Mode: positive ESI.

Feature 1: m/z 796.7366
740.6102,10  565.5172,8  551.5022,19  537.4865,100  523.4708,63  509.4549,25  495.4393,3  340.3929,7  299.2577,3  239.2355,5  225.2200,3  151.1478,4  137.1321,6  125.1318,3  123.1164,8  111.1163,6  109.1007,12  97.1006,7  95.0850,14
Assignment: Level 3: TG 46:0 | C49H94O6 | [M+NH4]+. Sum composition; the individual chains are not resolved. tR 1664 s.
Annotated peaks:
m/z 565.5172 C36H69O4+
m/z 551.5022 C35H67O4+
m/z 537.4865 C34H65O4+
m/z 523.4708 C33H63O4+
m/z 509.4549 C32H61O4+
m/z 340.3929 C23H50N+
m/z 239.2355 C16H31O+
m/z 137.1321 C10H17+
m/z 123.1164 C9H15+
m/z 111.1163 C8H15+
m/z 109.1007 C8H13+
m/z 97.1006 C7H13+
m/z 95.0850 C7H11+

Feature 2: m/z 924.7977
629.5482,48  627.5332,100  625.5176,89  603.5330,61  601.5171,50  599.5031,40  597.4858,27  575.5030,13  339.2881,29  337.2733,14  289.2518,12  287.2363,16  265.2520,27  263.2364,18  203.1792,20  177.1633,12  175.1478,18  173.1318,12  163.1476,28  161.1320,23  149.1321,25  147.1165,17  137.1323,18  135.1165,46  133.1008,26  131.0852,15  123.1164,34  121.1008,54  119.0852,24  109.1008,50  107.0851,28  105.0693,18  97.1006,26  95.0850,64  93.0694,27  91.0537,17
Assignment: Level 3: TG 56:6 | C59H102O6 | [M+NH4]+. tR 1664 s.
Annotated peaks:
m/z 629.5482 C41H73O4+
m/z 627.5332 C41H71O4+
m/z 625.5176 C41H69O4+
m/z 603.5330 C39H71O4+
m/z 601.5171 C39H69O4+
m/z 599.5031 C39H67O4+
m/z 597.4858 C39H65O4+
m/z 575.5030 C37H67O4+
m/z 339.2881 C21H39O3+
m/z 337.2733 C21H37O3+
m/z 289.2518 C20H33O+
m/z 287.2363 C20H31O+
m/z 265.2520 C18H33O+
m/z 263.2364 C18H31O+
m/z 203.1792 C15H23+
m/z 177.1633 C13H21+
m/z 175.1478 C13H19+
m/z 173.1318 C13H17+
m/z 163.1476 C12H19+
m/z 161.1320 C12H17+
m/z 149.1321 C11H17+
m/z 147.1165 C11H15+
m/z 137.1323 C10H17+
m/z 135.1165 C10H15+
m/z 133.1008 C10H13+
m/z 131.0852 C10H11+
m/z 123.1164 C9H15+
m/z 121.1008 C9H13+
m/z 119.0852 C9H11+
m/z 109.1008 C8H13+
m/z 107.0851 C8H11+
m/z 105.0693 C8H9+
m/z 97.1006 C7H13+
m/z 95.0850 C7H11+
m/z 93.0694 C7H9+
m/z 91.0537 C7H7+

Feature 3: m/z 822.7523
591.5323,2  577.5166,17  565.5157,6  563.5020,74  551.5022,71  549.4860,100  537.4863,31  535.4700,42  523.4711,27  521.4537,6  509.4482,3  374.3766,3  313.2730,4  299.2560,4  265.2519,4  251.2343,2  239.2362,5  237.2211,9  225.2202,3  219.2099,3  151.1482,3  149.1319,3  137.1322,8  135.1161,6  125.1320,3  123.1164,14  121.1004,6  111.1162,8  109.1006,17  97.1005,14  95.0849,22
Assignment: [M+NH4]+ of TG 48:1, C51H96O6 (rule-based lipid annotation). tR 1671 s.
Annotated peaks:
m/z 577.5166 C37H69O4+
m/z 565.5157 C36H69O4+
m/z 563.5020 C36H67O4+
m/z 551.5022 C35H67O4+
m/z 549.4860 C35H65O4+
m/z 537.4863 C34H65O4+
m/z 535.4700 C34H63O4+
m/z 523.4711 C33H63O4+
m/z 521.4537 C33H61O4+
m/z 239.2362 C16H31O+
m/z 237.2211 C16H29O+
m/z 137.1322 C10H17+
m/z 135.1161 C10H15+
m/z 123.1164 C9H15+
m/z 121.1004 C9H13+
m/z 111.1162 C8H15+
m/z 109.1006 C8H13+
m/z 97.1005 C7H13+
m/z 95.0849 C7H11+

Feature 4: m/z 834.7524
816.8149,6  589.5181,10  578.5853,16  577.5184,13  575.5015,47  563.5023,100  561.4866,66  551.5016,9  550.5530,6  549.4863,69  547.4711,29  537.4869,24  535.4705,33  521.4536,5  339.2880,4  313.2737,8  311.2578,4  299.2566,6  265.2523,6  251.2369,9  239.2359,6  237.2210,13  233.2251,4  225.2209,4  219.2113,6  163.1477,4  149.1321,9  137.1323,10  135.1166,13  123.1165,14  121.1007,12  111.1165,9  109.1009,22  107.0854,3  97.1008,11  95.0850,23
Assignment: [M+NH4]+ of TG 49:2, C52H96O6 (rule-based lipid annotation). tR 1667 s.
Annotated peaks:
m/z 589.5181 C38H69O4+
m/z 578.5853 C38H76NO2+
m/z 577.5184 C37H69O4+
m/z 575.5015 C37H67O4+
m/z 563.5023 C36H67O4+
m/z 561.4866 C36H65O4+
m/z 551.5016 C35H67O4+
m/z 550.5530 C36H72NO2+
m/z 549.4863 C35H65O4+
m/z 547.4711 C35H63O4+
m/z 537.4869 C34H65O4+
m/z 535.4705 C34H63O4+
m/z 521.4536 C33H61O4+
m/z 339.2880 C21H39O3+
m/z 313.2737 C19H37O3+
m/z 311.2578 C19H35O3+
m/z 299.2566 C18H35O3+
m/z 265.2523 C18H33O+
m/z 251.2369 C17H31O+
m/z 239.2359 C16H31O+
m/z 237.2210 C16H29O+
m/z 219.2113 C16H27+
m/z 149.1321 C11H17+
m/z 137.1323 C10H17+
m/z 135.1166 C10H15+
m/z 123.1165 C9H15+
m/z 121.1007 C9H13+
m/z 111.1165 C8H15+
m/z 109.1009 C8H13+
m/z 97.1008 C7H13+
m/z 95.0850 C7H11+

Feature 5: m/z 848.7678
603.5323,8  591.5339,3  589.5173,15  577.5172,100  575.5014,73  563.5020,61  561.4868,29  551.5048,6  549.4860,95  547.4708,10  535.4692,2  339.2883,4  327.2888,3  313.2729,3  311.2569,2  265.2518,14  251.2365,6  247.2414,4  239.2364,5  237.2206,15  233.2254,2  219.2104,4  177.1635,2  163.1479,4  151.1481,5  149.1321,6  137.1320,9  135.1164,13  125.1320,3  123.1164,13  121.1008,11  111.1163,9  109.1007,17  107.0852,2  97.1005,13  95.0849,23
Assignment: Lipid: TG 50:2 (C53H98O6, [M+NH4]+). Sum composition; the individual chains are not resolved. tR 1671 s.
Annotated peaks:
m/z 603.5323 C39H71O4+
m/z 589.5173 C38H69O4+
m/z 577.5172 C37H69O4+
m/z 575.5014 C37H67O4+
m/z 563.5020 C36H67O4+
m/z 561.4868 C36H65O4+
m/z 549.4860 C35H65O4+
m/z 547.4708 C35H63O4+
m/z 265.2518 C18H33O+
m/z 251.2365 C17H31O+
m/z 239.2364 C16H31O+
m/z 237.2206 C16H29O+
m/z 219.2104 C16H27+
m/z 163.1479 C12H19+
m/z 151.1481 C11H19+
m/z 149.1321 C11H17+
m/z 137.1320 C10H17+
m/z 135.1164 C10H15+
m/z 123.1164 C9H15+
m/z 121.1008 C9H13+
m/z 111.1163 C8H15+
m/z 109.1007 C8H13+
m/z 97.1005 C7H13+
m/z 95.0849 C7H11+

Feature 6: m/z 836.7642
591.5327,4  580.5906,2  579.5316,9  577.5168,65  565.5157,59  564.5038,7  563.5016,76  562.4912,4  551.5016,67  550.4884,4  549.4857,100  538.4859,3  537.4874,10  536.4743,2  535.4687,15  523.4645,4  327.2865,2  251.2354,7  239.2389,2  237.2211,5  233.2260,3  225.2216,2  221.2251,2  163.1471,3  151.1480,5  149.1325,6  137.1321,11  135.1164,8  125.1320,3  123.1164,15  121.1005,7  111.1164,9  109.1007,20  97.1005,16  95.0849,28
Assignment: [M+NH4]+ of TG 49:1, C52H98O6 (rule-based lipid annotation). tR 1670 s.
Annotated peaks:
m/z 591.5327 C38H71O4+
m/z 579.5316 C37H71O4+
m/z 577.5168 C37H69O4+
m/z 565.5157 C36H69O4+
m/z 563.5016 C36H67O4+
m/z 551.5016 C35H67O4+
m/z 549.4857 C35H65O4+
m/z 537.4874 C34H65O4+
m/z 535.4687 C34H63O4+
m/z 251.2354 C17H31O+
m/z 237.2211 C16H29O+
m/z 151.1480 C11H19+
m/z 149.1325 C11H17+
m/z 137.1321 C10H17+
m/z 135.1164 C10H15+
m/z 123.1164 C9H15+
m/z 121.1005 C9H13+
m/z 111.1164 C8H15+
m/z 109.1007 C8H13+
m/z 97.1005 C7H13+
m/z 95.0849 C7H11+

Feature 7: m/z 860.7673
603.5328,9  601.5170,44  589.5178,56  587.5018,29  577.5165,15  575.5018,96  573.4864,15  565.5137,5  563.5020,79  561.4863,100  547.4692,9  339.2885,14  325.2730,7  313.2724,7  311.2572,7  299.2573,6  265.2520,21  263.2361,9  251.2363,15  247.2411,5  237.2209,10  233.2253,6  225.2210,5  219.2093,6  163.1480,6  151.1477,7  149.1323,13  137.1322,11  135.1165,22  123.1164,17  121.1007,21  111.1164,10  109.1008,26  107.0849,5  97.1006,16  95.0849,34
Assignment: triacylglycerol; TG 51:3; C54H98O6; [M+NH4]+. Sum composition; the individual chains are not resolved. tR 1665 s.
Annotated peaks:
m/z 603.5328 C39H71O4+
m/z 601.5170 C39H69O4+
m/z 589.5178 C38H69O4+
m/z 587.5018 C38H67O4+
m/z 577.5165 C37H69O4+
m/z 575.5018 C37H67O4+
m/z 573.4864 C37H65O4+
m/z 563.5020 C36H67O4+
m/z 561.4863 C36H65O4+
m/z 547.4692 C35H63O4+
m/z 339.2885 C21H39O3+
m/z 325.2730 C20H37O3+
m/z 313.2724 C19H37O3+
m/z 311.2572 C19H35O3+
m/z 299.2573 C18H35O3+
m/z 265.2520 C18H33O+
m/z 263.2361 C18H31O+
m/z 251.2363 C17H31O+
m/z 247.2411 C18H31+
m/z 237.2209 C16H29O+
m/z 233.2253 C17H29+
m/z 225.2210 C15H29O+
m/z 219.2093 C16H27+
m/z 163.1480 C12H19+
m/z 151.1477 C11H19+
m/z 149.1323 C11H17+
m/z 137.1322 C10H17+
m/z 135.1165 C10H15+
m/z 123.1164 C9H15+
m/z 121.1007 C9H13+
m/z 111.1164 C8H15+
m/z 109.1008 C8H13+
m/z 107.0849 C8H11+
m/z 97.1006 C7H13+
m/z 95.0849 C7H11+

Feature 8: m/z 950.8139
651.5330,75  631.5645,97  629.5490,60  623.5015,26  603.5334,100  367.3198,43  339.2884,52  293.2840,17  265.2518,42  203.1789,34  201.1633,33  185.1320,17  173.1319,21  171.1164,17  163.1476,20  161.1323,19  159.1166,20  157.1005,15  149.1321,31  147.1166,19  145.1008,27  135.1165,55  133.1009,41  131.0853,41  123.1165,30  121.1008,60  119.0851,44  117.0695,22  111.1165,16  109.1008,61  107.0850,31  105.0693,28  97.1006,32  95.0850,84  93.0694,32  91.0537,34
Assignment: [M+NH4]+ of TG 58:7, C61H104O6 (rule-based lipid annotation). Only the total of carbons and double bonds is known. tR 1676 s.
Annotated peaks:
m/z 651.5330 C43H71O4+
m/z 631.5645 C41H75O4+
m/z 629.5490 C41H73O4+
m/z 623.5015 C41H67O4+
m/z 603.5334 C39H71O4+
m/z 367.3198 C23H43O3+
m/z 339.2884 C21H39O3+
m/z 293.2840 C20H37O+
m/z 265.2518 C18H33O+
m/z 203.1789 C15H23+
m/z 201.1633 C15H21+
m/z 185.1320 C14H17+
m/z 173.1319 C13H17+
m/z 171.1164 C13H15+
m/z 163.1476 C12H19+
m/z 161.1323 C12H17+
m/z 159.1166 C12H15+
m/z 157.1005 C12H13+
m/z 149.1321 C11H17+
m/z 147.1166 C11H15+
m/z 145.1008 C11H13+
m/z 135.1165 C10H15+
m/z 133.1009 C10H13+
m/z 131.0853 C10H11+
m/z 123.1165 C9H15+
m/z 121.1008 C9H13+
m/z 119.0851 C9H11+
m/z 117.0695 C9H9+
m/z 111.1165 C8H15+
m/z 109.1008 C8H13+
m/z 107.0850 C8H11+
m/z 105.0693 C8H9+
m/z 97.1006 C7H13+
m/z 95.0850 C7H11+
m/z 93.0694 C7H9+
m/z 91.0537 C7H7+

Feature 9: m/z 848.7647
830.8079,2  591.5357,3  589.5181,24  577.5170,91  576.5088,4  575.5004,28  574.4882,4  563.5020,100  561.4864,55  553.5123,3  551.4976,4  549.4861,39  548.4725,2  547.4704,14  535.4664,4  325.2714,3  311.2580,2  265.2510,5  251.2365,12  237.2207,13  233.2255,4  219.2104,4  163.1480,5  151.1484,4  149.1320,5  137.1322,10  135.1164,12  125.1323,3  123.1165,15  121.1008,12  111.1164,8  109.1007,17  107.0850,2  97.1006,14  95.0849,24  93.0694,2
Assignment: [M+NH4]+ of TG 50:2, C53H98O6 (rule-based lipid annotation). tR 1662 s.
Annotated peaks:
m/z 589.5181 C38H69O4+
m/z 577.5170 C37H69O4+
m/z 575.5004 C37H67O4+
m/z 563.5020 C36H67O4+
m/z 561.4864 C36H65O4+
m/z 549.4861 C35H65O4+
m/z 547.4704 C35H63O4+
m/z 265.2510 C18H33O+
m/z 251.2365 C17H31O+
m/z 237.2207 C16H29O+
m/z 233.2255 C17H29+
m/z 163.1480 C12H19+
m/z 149.1320 C11H17+
m/z 137.1322 C10H17+
m/z 135.1164 C10H15+
m/z 123.1165 C9H15+
m/z 121.1008 C9H13+
m/z 111.1164 C8H15+
m/z 109.1007 C8H13+
m/z 97.1006 C7H13+
m/z 95.0849 C7H11+

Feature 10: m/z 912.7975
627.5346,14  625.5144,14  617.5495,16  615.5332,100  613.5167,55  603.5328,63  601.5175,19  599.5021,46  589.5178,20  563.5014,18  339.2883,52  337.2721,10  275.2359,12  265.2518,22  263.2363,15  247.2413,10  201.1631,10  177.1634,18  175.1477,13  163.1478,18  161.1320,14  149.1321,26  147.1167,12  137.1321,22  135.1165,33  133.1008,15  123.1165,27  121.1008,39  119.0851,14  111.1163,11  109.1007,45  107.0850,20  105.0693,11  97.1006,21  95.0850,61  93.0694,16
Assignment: Level 3: TG 55:5 | C58H102O6 | [M+NH4]+. tR 1668 s.
Annotated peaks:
m/z 627.5346 C41H71O4+
m/z 625.5144 C41H69O4+
m/z 617.5495 C40H73O4+
m/z 615.5332 C40H71O4+
m/z 613.5167 C40H69O4+
m/z 603.5328 C39H71O4+
m/z 601.5175 C39H69O4+
m/z 599.5021 C39H67O4+
m/z 589.5178 C38H69O4+
m/z 563.5014 C36H67O4+
m/z 339.2883 C21H39O3+
m/z 337.2721 C21H37O3+
m/z 275.2359 C19H31O+
m/z 265.2518 C18H33O+
m/z 263.2363 C18H31O+
m/z 247.2413 C18H31+
m/z 201.1631 C15H21+
m/z 177.1634 C13H21+
m/z 175.1477 C13H19+
m/z 163.1478 C12H19+
m/z 161.1320 C12H17+
m/z 149.1321 C11H17+
m/z 147.1167 C11H15+
m/z 137.1321 C10H17+
m/z 135.1165 C10H15+
m/z 133.1008 C10H13+
m/z 123.1165 C9H15+
m/z 121.1008 C9H13+
m/z 119.0851 C9H11+
m/z 111.1163 C8H15+
m/z 109.1007 C8H13+
m/z 107.0850 C8H11+
m/z 105.0693 C8H9+
m/z 97.1006 C7H13+
m/z 95.0850 C7H11+
m/z 93.0694 C7H9+

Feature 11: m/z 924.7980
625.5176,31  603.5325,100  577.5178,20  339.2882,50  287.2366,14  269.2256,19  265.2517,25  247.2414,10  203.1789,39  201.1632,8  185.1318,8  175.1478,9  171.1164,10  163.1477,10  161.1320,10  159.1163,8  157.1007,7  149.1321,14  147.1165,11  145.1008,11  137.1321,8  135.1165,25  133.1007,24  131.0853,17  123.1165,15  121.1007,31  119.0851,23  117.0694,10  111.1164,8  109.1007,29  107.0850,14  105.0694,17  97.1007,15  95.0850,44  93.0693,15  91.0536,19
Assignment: Lipid: TG 56:6 (C59H102O6, [M+NH4]+). Only the total of carbons and double bonds is known. tR 1673 s.
Annotated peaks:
m/z 625.5176 C41H69O4+
m/z 603.5325 C39H71O4+
m/z 577.5178 C37H69O4+
m/z 339.2882 C21H39O3+
m/z 287.2366 C20H31O+
m/z 269.2256 C20H29+
m/z 265.2517 C18H33O+
m/z 247.2414 C18H31+
m/z 203.1789 C15H23+
m/z 201.1632 C15H21+
m/z 185.1318 C14H17+
m/z 175.1478 C13H19+
m/z 171.1164 C13H15+
m/z 163.1477 C12H19+
m/z 161.1320 C12H17+
m/z 159.1163 C12H15+
m/z 157.1007 C12H13+
m/z 149.1321 C11H17+
m/z 147.1165 C11H15+
m/z 145.1008 C11H13+
m/z 137.1321 C10H17+
m/z 135.1165 C10H15+
m/z 133.1007 C10H13+
m/z 131.0853 C10H11+
m/z 123.1165 C9H15+
m/z 121.1007 C9H13+
m/z 119.0851 C9H11+
m/z 117.0694 C9H9+
m/z 111.1164 C8H15+
m/z 109.1007 C8H13+
m/z 107.0850 C8H11+
m/z 105.0694 C8H9+
m/z 97.1007 C7H13+
m/z 95.0850 C7H11+
m/z 93.0693 C7H9+
m/z 91.0536 C7H7+

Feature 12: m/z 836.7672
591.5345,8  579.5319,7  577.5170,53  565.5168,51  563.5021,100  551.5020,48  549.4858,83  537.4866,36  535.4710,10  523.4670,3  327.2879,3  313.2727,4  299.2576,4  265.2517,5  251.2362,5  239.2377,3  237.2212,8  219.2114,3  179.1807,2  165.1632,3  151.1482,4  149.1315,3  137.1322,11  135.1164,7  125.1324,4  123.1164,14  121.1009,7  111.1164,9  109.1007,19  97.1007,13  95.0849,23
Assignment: Level 3: TG 49:1 | C52H98O6 | [M+NH4]+. tR 1679 s.
Annotated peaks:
m/z 591.5345 C38H71O4+
m/z 579.5319 C37H71O4+
m/z 577.5170 C37H69O4+
m/z 565.5168 C36H69O4+
m/z 563.5021 C36H67O4+
m/z 551.5020 C35H67O4+
m/z 549.4858 C35H65O4+
m/z 537.4866 C34H65O4+
m/z 535.4710 C34H63O4+
m/z 299.2576 C18H35O3+
m/z 265.2517 C18H33O+
m/z 251.2362 C17H31O+
m/z 237.2212 C16H29O+
m/z 137.1322 C10H17+
m/z 135.1164 C10H15+
m/z 125.1324 C9H17+
m/z 123.1164 C9H15+
m/z 121.1009 C9H13+
m/z 111.1164 C8H15+
m/z 109.1007 C8H13+
m/z 97.1007 C7H13+
m/z 95.0849 C7H11+

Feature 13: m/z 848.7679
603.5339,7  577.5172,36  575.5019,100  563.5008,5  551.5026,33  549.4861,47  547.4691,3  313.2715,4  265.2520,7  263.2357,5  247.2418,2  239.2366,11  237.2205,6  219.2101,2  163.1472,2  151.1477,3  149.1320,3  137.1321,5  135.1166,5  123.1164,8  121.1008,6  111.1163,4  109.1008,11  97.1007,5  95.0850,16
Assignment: [M+NH4]+ of TG 50:2, C53H98O6 (rule-based lipid annotation). tR 1681 s.
Annotated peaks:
m/z 603.5339 C39H71O4+
m/z 577.5172 C37H69O4+
m/z 575.5019 C37H67O4+
m/z 563.5008 C36H67O4+
m/z 551.5026 C35H67O4+
m/z 549.4861 C35H65O4+
m/z 265.2520 C18H33O+
m/z 263.2357 C18H31O+
m/z 239.2366 C16H31O+
m/z 237.2205 C16H29O+
m/z 137.1321 C10H17+
m/z 135.1166 C10H15+
m/z 123.1164 C9H15+
m/z 121.1008 C9H13+
m/z 109.1008 C8H13+
m/z 97.1007 C7H13+
m/z 95.0850 C7H11+

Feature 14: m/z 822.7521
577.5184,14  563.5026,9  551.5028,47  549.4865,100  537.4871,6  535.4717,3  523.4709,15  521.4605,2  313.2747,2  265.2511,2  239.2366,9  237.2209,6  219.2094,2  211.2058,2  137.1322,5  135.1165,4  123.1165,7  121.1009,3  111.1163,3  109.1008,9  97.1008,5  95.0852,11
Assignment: [M+NH4]+ of TG 48:1, C51H96O6 (rule-based lipid annotation). tR 1681 s.
Annotated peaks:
m/z 577.5184 C37H69O4+
m/z 563.5026 C36H67O4+
m/z 551.5028 C35H67O4+
m/z 549.4865 C35H65O4+
m/z 537.4871 C34H65O4+
m/z 523.4709 C33H63O4+
m/z 239.2366 C16H31O+
m/z 237.2209 C16H29O+
m/z 137.1322 C10H17+
m/z 135.1165 C10H15+
m/z 123.1165 C9H15+
m/z 109.1008 C8H13+
m/z 97.1008 C7H13+
m/z 95.0852 C7H11+

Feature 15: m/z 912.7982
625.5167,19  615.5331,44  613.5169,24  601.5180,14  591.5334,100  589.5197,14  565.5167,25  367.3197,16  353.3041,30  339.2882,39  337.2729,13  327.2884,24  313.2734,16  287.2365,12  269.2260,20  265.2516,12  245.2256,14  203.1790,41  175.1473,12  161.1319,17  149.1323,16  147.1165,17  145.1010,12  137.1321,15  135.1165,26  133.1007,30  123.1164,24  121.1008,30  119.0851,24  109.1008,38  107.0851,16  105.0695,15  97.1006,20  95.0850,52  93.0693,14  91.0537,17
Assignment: triacylglycerol; TG 55:5; C58H102O6; [M+NH4]+. tR 1683 s.
Annotated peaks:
m/z 625.5167 C41H69O4+
m/z 615.5331 C40H71O4+
m/z 613.5169 C40H69O4+
m/z 601.5180 C39H69O4+
m/z 591.5334 C38H71O4+
m/z 589.5197 C38H69O4+
m/z 565.5167 C36H69O4+
m/z 367.3197 C23H43O3+
m/z 353.3041 C22H41O3+
m/z 339.2882 C21H39O3+
m/z 337.2729 C21H37O3+
m/z 327.2884 C20H39O3+
m/z 313.2734 C19H37O3+
m/z 287.2365 C20H31O+
m/z 269.2260 C20H29+
m/z 265.2516 C18H33O+
m/z 245.2256 C18H29+
m/z 203.1790 C15H23+
m/z 175.1473 C13H19+
m/z 161.1319 C12H17+
m/z 149.1323 C11H17+
m/z 147.1165 C11H15+
m/z 145.1010 C11H13+
m/z 137.1321 C10H17+
m/z 135.1165 C10H15+
m/z 133.1007 C10H13+
m/z 123.1164 C9H15+
m/z 121.1008 C9H13+
m/z 119.0851 C9H11+
m/z 109.1008 C8H13+
m/z 107.0851 C8H11+
m/z 105.0695 C8H9+
m/z 97.1006 C7H13+
m/z 95.0850 C7H11+
m/z 93.0693 C7H9+
m/z 91.0537 C7H7+

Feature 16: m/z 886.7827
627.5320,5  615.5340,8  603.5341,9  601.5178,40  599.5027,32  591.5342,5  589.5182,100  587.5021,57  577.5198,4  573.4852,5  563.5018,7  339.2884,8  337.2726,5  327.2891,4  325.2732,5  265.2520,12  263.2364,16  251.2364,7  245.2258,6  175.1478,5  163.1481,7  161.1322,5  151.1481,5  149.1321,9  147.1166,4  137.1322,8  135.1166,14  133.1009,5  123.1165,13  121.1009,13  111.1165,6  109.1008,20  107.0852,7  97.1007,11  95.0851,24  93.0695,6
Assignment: triacylglycerol; TG 53:4; C56H100O6; [M+NH4]+. tR 1663 s.
Annotated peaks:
m/z 627.5320 C41H71O4+
m/z 615.5340 C40H71O4+
m/z 603.5341 C39H71O4+
m/z 601.5178 C39H69O4+
m/z 599.5027 C39H67O4+
m/z 591.5342 C38H71O4+
m/z 589.5182 C38H69O4+
m/z 587.5021 C38H67O4+
m/z 577.5198 C37H69O4+
m/z 573.4852 C37H65O4+
m/z 563.5018 C36H67O4+
m/z 339.2884 C21H39O3+
m/z 337.2726 C21H37O3+
m/z 325.2732 C20H37O3+
m/z 265.2520 C18H33O+
m/z 263.2364 C18H31O+
m/z 251.2364 C17H31O+
m/z 245.2258 C18H29+
m/z 175.1478 C13H19+
m/z 163.1481 C12H19+
m/z 161.1322 C12H17+
m/z 151.1481 C11H19+
m/z 149.1321 C11H17+
m/z 147.1166 C11H15+
m/z 137.1322 C10H17+
m/z 135.1166 C10H15+
m/z 133.1009 C10H13+
m/z 123.1165 C9H15+
m/z 121.1009 C9H13+
m/z 111.1165 C8H15+
m/z 109.1008 C8H13+
m/z 107.0852 C8H11+
m/z 97.1007 C7H13+
m/z 95.0851 C7H11+
m/z 93.0695 C7H9+

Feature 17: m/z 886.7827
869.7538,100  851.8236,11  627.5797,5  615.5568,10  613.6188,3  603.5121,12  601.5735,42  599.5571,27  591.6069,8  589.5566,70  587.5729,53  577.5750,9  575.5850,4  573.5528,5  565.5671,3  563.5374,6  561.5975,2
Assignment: C56H104NO6+; most likely C56H100O6 as [M+NH4]+. No structure assigned. Class: Glycerolipids. tR 1663 s.
Annotated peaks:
m/z 869.7538 C56H101O6+ (NH3 lost)
m/z 601.5735 C37H77O5+
m/z 599.5571 C37H75O5+
m/z 591.6069 C40H79O2+
m/z 589.5566 C39H73O3+
m/z 587.5729 C40H75O2+
m/z 563.5374 C37H71O3+

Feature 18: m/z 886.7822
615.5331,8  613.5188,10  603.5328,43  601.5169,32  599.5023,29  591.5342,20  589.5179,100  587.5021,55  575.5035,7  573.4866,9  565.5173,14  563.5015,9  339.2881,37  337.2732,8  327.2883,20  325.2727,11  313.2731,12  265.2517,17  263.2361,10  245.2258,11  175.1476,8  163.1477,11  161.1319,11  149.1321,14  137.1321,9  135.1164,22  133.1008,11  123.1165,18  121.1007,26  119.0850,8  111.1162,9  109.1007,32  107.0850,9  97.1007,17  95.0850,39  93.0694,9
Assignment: Level 3: TG 53:4 | C56H100O6 | [M+NH4]+. Sum composition; the individual chains are not resolved. tR 1674 s.
Annotated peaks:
m/z 615.5331 C40H71O4+
m/z 613.5188 C40H69O4+
m/z 603.5328 C39H71O4+
m/z 601.5169 C39H69O4+
m/z 599.5023 C39H67O4+
m/z 591.5342 C38H71O4+
m/z 589.5179 C38H69O4+
m/z 587.5021 C38H67O4+
m/z 575.5035 C37H67O4+
m/z 573.4866 C37H65O4+
m/z 565.5173 C36H69O4+
m/z 563.5015 C36H67O4+
m/z 339.2881 C21H39O3+
m/z 337.2732 C21H37O3+
m/z 327.2883 C20H39O3+
m/z 325.2727 C20H37O3+
m/z 313.2731 C19H37O3+
m/z 265.2517 C18H33O+
m/z 263.2361 C18H31O+
m/z 245.2258 C18H29+
m/z 175.1476 C13H19+
m/z 163.1477 C12H19+
m/z 161.1319 C12H17+
m/z 149.1321 C11H17+
m/z 137.1321 C10H17+
m/z 135.1164 C10H15+
m/z 133.1008 C10H13+
m/z 123.1165 C9H15+
m/z 121.1007 C9H13+
m/z 119.0850 C9H11+
m/z 111.1162 C8H15+
m/z 109.1007 C8H13+
m/z 107.0850 C8H11+
m/z 97.1007 C7H13+
m/z 95.0850 C7H11+
m/z 93.0694 C7H9+

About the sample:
Source given for the study: soil microbial community
Acquired on: LTQ Orbitrap Velos Pro
Preparation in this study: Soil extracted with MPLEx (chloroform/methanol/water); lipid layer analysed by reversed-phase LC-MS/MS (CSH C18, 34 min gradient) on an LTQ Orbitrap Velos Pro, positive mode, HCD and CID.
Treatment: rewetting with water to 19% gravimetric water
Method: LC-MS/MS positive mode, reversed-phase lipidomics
Time: 90 min after wet-up
Material: arid grassland soil
Dataset: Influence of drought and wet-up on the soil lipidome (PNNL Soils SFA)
